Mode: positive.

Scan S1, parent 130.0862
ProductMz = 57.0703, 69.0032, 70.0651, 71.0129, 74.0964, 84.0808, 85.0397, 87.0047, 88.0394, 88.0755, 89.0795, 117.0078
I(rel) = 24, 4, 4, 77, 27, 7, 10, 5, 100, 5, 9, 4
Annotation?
Ion C6H12NO2+, likely [M+H]+ of C6H11NO2; structure open. Retention 25.2 min. CE 53.
Candidates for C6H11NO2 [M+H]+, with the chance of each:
0.09 CC(C)NC(=O)C=CO (in silico)
0.03 3-propoxyprop-2-enamide, CCCOC=CC(N)=O
0.03 3-hydroxy-N-propylprop-2-enamide, CCCNC(=O)C=CO
0.85 something else
Peaks:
m/z 88.0755 C4H10NO+ loss of C2H2O
m/z 88.0394 C3H6NO2+ loss of C3H6
m/z 84.0808 C5H10N+ loss of CH2O2
m/z 74.0964 C4H12N+ loss of C2O2
m/z 71.0129 C3H3O2+ loss of C3H9N
m/z 70.0651 C4H8N+ loss of C2H4O2
m/z 57.0703 C4H9+ loss of C2H3NO2

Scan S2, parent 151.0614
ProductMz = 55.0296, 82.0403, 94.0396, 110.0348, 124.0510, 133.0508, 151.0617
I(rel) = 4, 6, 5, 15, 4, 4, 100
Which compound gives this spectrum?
The ion is C6H7N4O+. Likely class: Imidazopyrimidines. Retention 25.2 min. CE 53.
Peaks:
m/z 151.0617 C6H7N4O+ precursor
m/z 133.0508 C6H5N4+ loss of H2O
m/z 124.0510 C5H6N3O+ loss of HCN
m/z 110.0348 C4H4N3O+ loss of C2H3N
m/z 94.0396 C4H4N3+ loss of C2H3NO
m/z 82.0403 C3H4N3+ loss of C3H3NO
m/z 55.0296 C2H3N2+ loss of C4H4N2O

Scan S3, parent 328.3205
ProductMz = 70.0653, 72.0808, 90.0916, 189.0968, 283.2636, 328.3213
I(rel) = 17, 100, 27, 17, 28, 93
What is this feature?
Ion C20H42NO2+, likely [M+H]+ of C20H41NO2; structure open. Likely class: Fatty Acyls. Retention 25.2 min. CE 53.
Candidates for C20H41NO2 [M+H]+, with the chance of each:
0.25 1-(dimethylamino)ethyl hexadecanoate, CCCCCCCCCCCCCCCC(=O)OC(C)N(C)C
0.17 2-(dimethylamino)ethyl hexadecanoate, CCCCCCCCCCCCCCCC(=O)OCCN(C)C
0.58 something else
Peaks:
m/z 328.3213 C20H42NO2+ precursor
m/z 283.2636 C18H35O2+ loss of C2H7N
m/z 90.0916 C4H12NO+
m/z 72.0808 C4H10N+
m/z 70.0653 C4H8N+

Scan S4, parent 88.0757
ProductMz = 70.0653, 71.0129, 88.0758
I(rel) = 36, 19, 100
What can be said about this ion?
Ion C4H10NO+, likely [M+H]+ of C4H9NO; structure open. Retention 25.3 min. CE 53.
Candidates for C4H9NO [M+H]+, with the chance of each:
0.15 2-(1-Aziridinyl)ethanol, OCCN1CC1
0.06 pyrrolidin-3-ol, OC1CCNC1
0.06 Morpholine, C1COCCN1
0.04 3-aminobutan-2-one, CC(=O)C(C)N
0.69 something else
Peaks:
m/z 88.0758 C4H10NO+ precursor
m/z 70.0653 C4H8N+ loss of H2O

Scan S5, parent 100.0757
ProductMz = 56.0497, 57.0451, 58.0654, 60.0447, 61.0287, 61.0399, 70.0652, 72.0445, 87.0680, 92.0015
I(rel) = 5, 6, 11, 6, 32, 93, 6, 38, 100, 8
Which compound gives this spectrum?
The ion is C5H10NO+. Retention 25.3 min. CE 53.
Peaks:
m/z 72.0445 C3H6NO+ loss of C2H4
m/z 70.0652 C4H8N+ loss of CH2O
m/z 60.0447 C2H6NO+ loss of C3H4
m/z 58.0654 C3H8N+ loss of C2H2O
m/z 56.0497 C3H6N+ loss of C2H4O

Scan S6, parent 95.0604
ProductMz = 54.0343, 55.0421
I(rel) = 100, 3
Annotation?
The ion is C5H7N2+. Retention 25.4 min. CE 53.
Peaks:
m/z 54.0343 C3H4N+ loss of C2H3N

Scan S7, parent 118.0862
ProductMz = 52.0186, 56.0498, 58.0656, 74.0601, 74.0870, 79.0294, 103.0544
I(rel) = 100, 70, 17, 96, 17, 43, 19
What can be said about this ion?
The ion is C5H12NO2+. Retention 25.4 min. CE 53.
Peaks:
m/z 74.0601 C3H8NO+ loss of C2H4O
m/z 58.0656 C3H8N+ loss of C2H4O2
m/z 56.0498 C3H6N+ loss of C2H6O2
m/z 52.0186 C3H2N+ loss of C2H10O2

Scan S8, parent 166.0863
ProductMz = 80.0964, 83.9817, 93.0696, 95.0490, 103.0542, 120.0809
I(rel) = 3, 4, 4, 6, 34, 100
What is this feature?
C9H11NO2, seen as [M+H]+; assigned to Phenylalanine, NC(Cc1ccccc1)C(=O)O. Likely class: Carboxylic acids and derivatives. Retention 25.4 min. CE 53.
Candidates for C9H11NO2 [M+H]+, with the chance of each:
0.95 Phenylalanine, NC(Cc1ccccc1)C(=O)O
0.05 something else
Peaks:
m/z 120.0809 C8H10N+ phenylalanine immonium
m/z 103.0542 C8H7+ loss of CH5NO2
m/z 95.0490 C6H7O+ loss of C3H5NO
m/z 93.0696 C7H9+ from *Cc1ccccc1

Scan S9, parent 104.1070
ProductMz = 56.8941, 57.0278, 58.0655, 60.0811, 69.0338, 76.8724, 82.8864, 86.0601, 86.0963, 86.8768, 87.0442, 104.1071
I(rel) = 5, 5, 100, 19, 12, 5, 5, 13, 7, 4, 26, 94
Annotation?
C5H14NO, seen as [M]+; assigned to Choline, C[N+](C)(C)CCO. Likely class: Organonitrogen compounds. Retention 25.5 min. CE 53.
Candidates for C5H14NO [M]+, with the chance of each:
0.93 Choline, C[N+](C)(C)CCO
0.07 something else
Peaks:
m/z 104.1071 C5H14NO+ precursor
m/z 86.0963 C5H12N+ loss of H2O
m/z 60.0811 C3H10N+ protonated trimethylamine
m/z 58.0655 C3H8N+ dimethyliminium

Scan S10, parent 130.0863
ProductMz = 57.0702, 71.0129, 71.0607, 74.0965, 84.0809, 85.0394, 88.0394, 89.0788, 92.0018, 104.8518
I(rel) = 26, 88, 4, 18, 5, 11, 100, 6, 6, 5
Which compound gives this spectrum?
Ion C6H12NO2+, likely [M+H]+ of C6H11NO2; structure open. Retention 25.5 min. CE 53.
Candidates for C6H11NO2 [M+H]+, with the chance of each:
0.09 CC(C)NC(=O)C=CO (in silico)
0.03 3-propoxyprop-2-enamide, CCCOC=CC(N)=O
0.03 3-hydroxy-N-propylprop-2-enamide, CCCNC(=O)C=CO
0.85 something else
Peaks:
m/z 88.0394 C3H6NO2+ loss of C3H6
m/z 84.0809 C5H10N+ loss of CH2O2
m/z 74.0965 C4H12N+ loss of C2O2
m/z 71.0129 C3H3O2+ loss of C3H9N
m/z 57.0702 C4H9+ loss of C2H3NO2

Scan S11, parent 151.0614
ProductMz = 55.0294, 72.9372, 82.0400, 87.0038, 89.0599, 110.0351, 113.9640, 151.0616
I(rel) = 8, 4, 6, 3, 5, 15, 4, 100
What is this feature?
The ion is C6H7N4O+. Retention 25.5 min. CE 53.
Peaks:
m/z 151.0616 C6H7N4O+ precursor
m/z 110.0351 C4H4N3O+ loss of C2H3N
m/z 82.0400 C3H4N3+ loss of C3H3NO
m/z 55.0294 C2H3N2+ loss of C4H4N2O

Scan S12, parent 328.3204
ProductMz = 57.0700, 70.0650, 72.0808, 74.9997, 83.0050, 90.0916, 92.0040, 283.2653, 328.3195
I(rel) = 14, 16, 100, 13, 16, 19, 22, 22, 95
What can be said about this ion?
Ion C20H42NO2+, likely [M+H]+ of C20H41NO2; structure open. Likely class: Fatty Acyls. Retention 25.5 min. CE 53.
Candidates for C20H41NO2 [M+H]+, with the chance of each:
0.16 2-(dimethylamino)ethyl hexadecanoate, CCCCCCCCCCCCCCCC(=O)OCCN(C)C
0.09 1-(dimethylamino)ethyl hexadecanoate, CCCCCCCCCCCCCCCC(=O)OC(C)N(C)C
0.75 something else
Peaks:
m/z 328.3195 C20H42NO2+ precursor
m/z 90.0916 C4H12NO+
m/z 72.0808 C4H10N+
m/z 70.0650 C4H8N+
m/z 57.0700 C4H9+

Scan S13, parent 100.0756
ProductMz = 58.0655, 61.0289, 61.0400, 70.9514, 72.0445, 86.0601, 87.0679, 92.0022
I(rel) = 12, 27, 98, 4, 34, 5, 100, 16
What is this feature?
The ion is C5H10NO+. Retention 25.7 min. CE 53.
Peaks:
m/z 86.0601 C4H8NO+ loss of CH2
m/z 72.0445 C3H6NO+ loss of C2H4
m/z 58.0655 C3H8N+ loss of C2H2O

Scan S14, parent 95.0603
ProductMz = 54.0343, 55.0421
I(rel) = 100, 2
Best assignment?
The ion is C5H7N2+. Retention 25.7 min. CE 53.
Peaks:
m/z 54.0343 C3H4N+ loss of C2H3N

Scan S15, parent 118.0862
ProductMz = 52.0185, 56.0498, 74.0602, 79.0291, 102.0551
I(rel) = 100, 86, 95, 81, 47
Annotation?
The ion is C5H12NO2+. Retention 25.8 min. CE 53.
Peaks:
m/z 102.0551 C4H8NO2+ loss of CH4
m/z 74.0602 C3H8NO+ loss of C2H4O
m/z 56.0498 C3H6N+ loss of C2H6O2
m/z 52.0185 C3H2N+ loss of C2H10O2

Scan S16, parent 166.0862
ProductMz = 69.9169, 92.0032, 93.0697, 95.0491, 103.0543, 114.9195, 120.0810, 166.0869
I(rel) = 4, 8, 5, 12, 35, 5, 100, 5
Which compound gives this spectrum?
C9H11NO2, seen as [M+H]+; assigned to Phenylalanine, NC(Cc1ccccc1)C(=O)O. Retention 25.8 min. CE 53.
Candidates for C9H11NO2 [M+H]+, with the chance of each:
0.94 Phenylalanine, NC(Cc1ccccc1)C(=O)O
0.06 something else
Peaks:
m/z 166.0869 C9H12NO2+ precursor
m/z 120.0810 C8H10N+ phenylalanine immonium
m/z 103.0543 C8H7+ loss of CH5NO2
m/z 95.0491 C6H7O+ loss of C3H5NO
m/z 93.0697 C7H9+ from *Cc1ccccc1

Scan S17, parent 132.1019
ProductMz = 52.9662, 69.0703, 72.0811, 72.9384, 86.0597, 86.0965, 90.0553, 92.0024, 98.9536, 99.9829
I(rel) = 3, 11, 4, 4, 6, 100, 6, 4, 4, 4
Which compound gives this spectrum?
The ion is C6H14NO2+. Likely class: Carboxylic acids and derivatives. Retention 25.8 min. CE 53.
Peaks:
m/z 90.0553 C3H8NO2+ loss of C3H6
m/z 86.0965 C5H12N+ loss of CH2O2
m/z 86.0597 C4H8NO+ loss of C2H6O
m/z 72.0811 C4H10N+ loss of C2H4O2
m/z 69.0703 C5H9+ loss of CH5NO2

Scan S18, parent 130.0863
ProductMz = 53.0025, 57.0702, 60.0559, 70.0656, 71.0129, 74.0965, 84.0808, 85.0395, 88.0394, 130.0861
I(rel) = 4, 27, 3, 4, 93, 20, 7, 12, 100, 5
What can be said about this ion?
Ion C6H12NO2+, likely [M+H]+ of C6H11NO2; structure open. Retention 25.9 min. CE 53.
Candidates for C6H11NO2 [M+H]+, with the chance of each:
0.09 CC(C)NC(=O)C=CO (in silico)
0.03 3-propoxyprop-2-enamide, CCCOC=CC(N)=O
0.03 3-hydroxy-N-propylprop-2-enamide, CCCNC(=O)C=CO
0.85 something else
Peaks:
m/z 130.0861 C6H12NO2+ precursor
m/z 88.0394 C3H6NO2+ loss of C3H6
m/z 84.0808 C5H10N+ loss of CH2O2
m/z 74.0965 C4H12N+ loss of C2O2
m/z 71.0129 C3H3O2+ loss of C3H9N
m/z 70.0656 C4H8N+ loss of C2H4O2
m/z 57.0702 C4H9+ loss of C2H3NO2
m/z 53.0025 C3HO+ loss of C3H11NO

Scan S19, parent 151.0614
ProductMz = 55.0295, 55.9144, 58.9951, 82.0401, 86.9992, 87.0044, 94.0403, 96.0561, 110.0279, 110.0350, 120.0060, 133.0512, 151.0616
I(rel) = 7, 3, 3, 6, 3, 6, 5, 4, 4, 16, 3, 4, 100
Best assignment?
The ion is C6H7N4O+. Retention 25.9 min. CE 53.
Peaks:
m/z 151.0616 C6H7N4O+ precursor
m/z 133.0512 C6H5N4+ loss of H2O
m/z 110.0350 C4H4N3O+ loss of C2H3N
m/z 96.0561 C4H6N3+ loss of C2HNO
m/z 94.0403 C4H4N3+ loss of C2H3NO
m/z 82.0401 C3H4N3+ loss of C3H3NO
m/z 55.0295 C2H3N2+ loss of C4H4N2O

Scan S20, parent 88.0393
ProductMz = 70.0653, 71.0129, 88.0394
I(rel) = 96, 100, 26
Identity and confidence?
The ion is C3H6NO2+. Retention 26.1 min. CE 53.
Peaks:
m/z 88.0394 C3H6NO2+ precursor
m/z 71.0129 C3H3O2+ loss of NH3

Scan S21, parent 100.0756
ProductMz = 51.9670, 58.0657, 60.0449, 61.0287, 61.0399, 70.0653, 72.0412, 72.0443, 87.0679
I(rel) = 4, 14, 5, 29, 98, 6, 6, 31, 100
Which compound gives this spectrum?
The ion is C5H10NO+. Retention 26.1 min. CE 53.
Peaks:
m/z 72.0443 C3H6NO+ loss of C2H4
m/z 70.0653 C4H8N+ loss of CH2O
m/z 60.0449 C2H6NO+ loss of C3H4
m/z 58.0657 C3H8N+ loss of C2H2O

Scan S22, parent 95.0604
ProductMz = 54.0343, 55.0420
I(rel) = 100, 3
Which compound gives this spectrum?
The ion is C5H7N2+. Retention 26.1 min. CE 53.
Peaks:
m/z 54.0343 C3H4N+ loss of C2H3N

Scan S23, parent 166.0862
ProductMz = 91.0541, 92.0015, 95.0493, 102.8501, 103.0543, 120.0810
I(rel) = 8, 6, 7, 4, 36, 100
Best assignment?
C9H11NO2, seen as [M+H]+; assigned to Phenylalanine, NC(Cc1ccccc1)C(=O)O. Likely class: Carboxylic acids and derivatives. Retention 26.2 min. CE 53.
Candidates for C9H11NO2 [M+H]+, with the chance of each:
0.95 Phenylalanine, NC(Cc1ccccc1)C(=O)O
0.05 something else
Peaks:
m/z 120.0810 C8H10N+ phenylalanine immonium
m/z 103.0543 C8H7+ loss of CH5NO2
m/z 95.0493 C6H7O+ loss of C3H5NO
m/z 91.0541 C7H7+ benzyl/tropylium

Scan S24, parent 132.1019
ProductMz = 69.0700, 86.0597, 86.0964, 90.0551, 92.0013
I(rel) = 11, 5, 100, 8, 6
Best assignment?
The ion is C6H14NO2+. Retention 26.2 min. CE 53.
Peaks:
m/z 90.0551 C3H8NO2+ loss of C3H6
m/z 86.0964 C5H12N+ loss of CH2O2
m/z 86.0597 C4H8NO+ loss of C2H6O
m/z 69.0700 C5H9+ loss of CH5NO2

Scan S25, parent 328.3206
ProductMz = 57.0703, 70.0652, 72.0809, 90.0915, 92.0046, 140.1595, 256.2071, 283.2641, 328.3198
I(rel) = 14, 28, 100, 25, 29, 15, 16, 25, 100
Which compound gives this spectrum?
Ion C20H42NO2+, likely [M+H]+ of C20H41NO2; structure open. Likely class: Fatty Acyls. Retention 26.2 min. CE 53.
Candidates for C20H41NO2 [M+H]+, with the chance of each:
0.16 2-(dimethylamino)ethyl hexadecanoate, CCCCCCCCCCCCCCCC(=O)OCCN(C)C
0.09 1-(dimethylamino)ethyl hexadecanoate, CCCCCCCCCCCCCCCC(=O)OC(C)N(C)C
0.75 something else
Peaks:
m/z 328.3198 C20H42NO2+ precursor
m/z 283.2641 C18H35O2+ loss of C2H7N
m/z 90.0915 C4H12NO+
m/z 72.0809 C4H10N+
m/z 70.0652 C4H8N+
m/z 57.0703 C4H9+

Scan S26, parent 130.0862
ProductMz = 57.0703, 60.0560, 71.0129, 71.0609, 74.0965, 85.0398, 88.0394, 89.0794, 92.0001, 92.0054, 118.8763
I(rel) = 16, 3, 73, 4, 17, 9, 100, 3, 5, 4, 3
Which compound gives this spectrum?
Ion C6H12NO2+, likely [M+H]+ of C6H11NO2; structure open. Retention 26.3 min. CE 53.
Candidates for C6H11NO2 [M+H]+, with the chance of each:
0.09 CC(C)NC(=O)C=CO (in silico)
0.03 3-propoxyprop-2-enamide, CCCOC=CC(N)=O
0.03 3-hydroxy-N-propylprop-2-enamide, CCCNC(=O)C=CO
0.85 something else
Peaks:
m/z 88.0394 C3H6NO2+ loss of C3H6
m/z 74.0965 C4H12N+ loss of C2O2
m/z 71.0129 C3H3O2+ loss of C3H9N
m/z 57.0703 C4H9+ loss of C2H3NO2

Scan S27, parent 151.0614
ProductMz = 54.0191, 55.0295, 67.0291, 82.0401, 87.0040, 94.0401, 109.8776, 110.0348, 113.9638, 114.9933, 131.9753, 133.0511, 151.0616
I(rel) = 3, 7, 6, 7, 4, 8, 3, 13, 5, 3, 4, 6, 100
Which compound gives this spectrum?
The ion is C6H7N4O+. Likely class: Imidazopyrimidines. Retention 26.3 min. CE 53.
Peaks:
m/z 151.0616 C6H7N4O+ precursor
m/z 133.0511 C6H5N4+ loss of H2O
m/z 110.0348 C4H4N3O+ loss of C2H3N
m/z 94.0401 C4H4N3+ loss of C2H3NO
m/z 82.0401 C3H4N3+ loss of C3H3NO
m/z 67.0291 C3H3N2+ loss of C3H4N2O
m/z 55.0295 C2H3N2+ loss of C4H4N2O

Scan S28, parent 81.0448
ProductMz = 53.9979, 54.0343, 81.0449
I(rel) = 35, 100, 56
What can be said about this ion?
Ion C4H5N2+, likely [M+H]+ of C4H4N2; structure open. Retention 26.4 min. CE 53.
Candidates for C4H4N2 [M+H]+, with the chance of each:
0.30 Pyrimidine, c1cncnc1
0.17 Pyrazine, c1cnccn1
0.09 Succinonitrile, N#CCCC#N
0.08 Pyridazine, c1ccnnc1
0.06 cyclobut-3-ene-1,2-diimine, N=c1ccc1=N
0.30 something else
Peaks:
m/z 81.0449 C4H5N2+ precursor
m/z 54.0343 C3H4N+ loss of HCN

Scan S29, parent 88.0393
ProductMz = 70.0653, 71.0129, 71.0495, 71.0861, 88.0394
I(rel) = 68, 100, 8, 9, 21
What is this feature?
The ion is C3H6NO2+. Retention 26.4 min. CE 53.
Peaks:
m/z 88.0394 C3H6NO2+ precursor
m/z 71.0129 C3H3O2+ loss of NH3

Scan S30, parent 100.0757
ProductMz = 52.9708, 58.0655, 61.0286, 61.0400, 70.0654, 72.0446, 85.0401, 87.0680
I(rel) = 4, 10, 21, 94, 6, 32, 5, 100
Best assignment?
The ion is C5H10NO+. Retention 26.5 min. CE 53.
Peaks:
m/z 72.0446 C3H6NO+ loss of C2H4
m/z 70.0654 C4H8N+ loss of CH2O
m/z 58.0655 C3H8N+ loss of C2H2O

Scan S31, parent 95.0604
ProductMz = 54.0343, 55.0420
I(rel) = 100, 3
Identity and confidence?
The ion is C5H7N2+. Retention 26.5 min. CE 53.
Peaks:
m/z 54.0343 C3H4N+ loss of C2H3N

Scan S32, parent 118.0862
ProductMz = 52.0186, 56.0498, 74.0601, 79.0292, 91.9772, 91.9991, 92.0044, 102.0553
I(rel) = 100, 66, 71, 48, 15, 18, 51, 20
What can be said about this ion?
The ion is C5H12NO2+. Retention 26.5 min. CE 53.
Peaks:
m/z 102.0553 C4H8NO2+ loss of CH4
m/z 74.0601 C3H8NO+ loss of C2H4O
m/z 56.0498 C3H6N+ loss of C2H6O2
m/z 52.0186 C3H2N+ loss of C2H10O2

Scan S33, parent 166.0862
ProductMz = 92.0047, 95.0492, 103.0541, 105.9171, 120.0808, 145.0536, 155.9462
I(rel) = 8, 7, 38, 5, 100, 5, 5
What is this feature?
C9H11NO2, seen as [M+H]+; assigned to Phenylalanine, NC(Cc1ccccc1)C(=O)O. Retention 26.5 min. CE 53.
Candidates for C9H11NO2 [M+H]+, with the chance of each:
0.93 Phenylalanine, NC(Cc1ccccc1)C(=O)O
0.07 something else
Peaks:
m/z 120.0808 C8H10N+ phenylalanine immonium
m/z 103.0541 C8H7+ loss of CH5NO2
m/z 95.0492 C6H7O+ loss of C3H5NO

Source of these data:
Organism or sample type: Mus musculus
MS platform: Thermo Q Exactive Orbitrap
Sample: treatment: intracerebroventricular leptin; dose: 3 µg per mouse; material: duodenum intestinal content; time: 4 h after injection; chromatography: HILIC; Merck SeQuant ZIC-HILIC (150 x 2.1 mm, 5 µm); treatment group: Leptin
Dataset: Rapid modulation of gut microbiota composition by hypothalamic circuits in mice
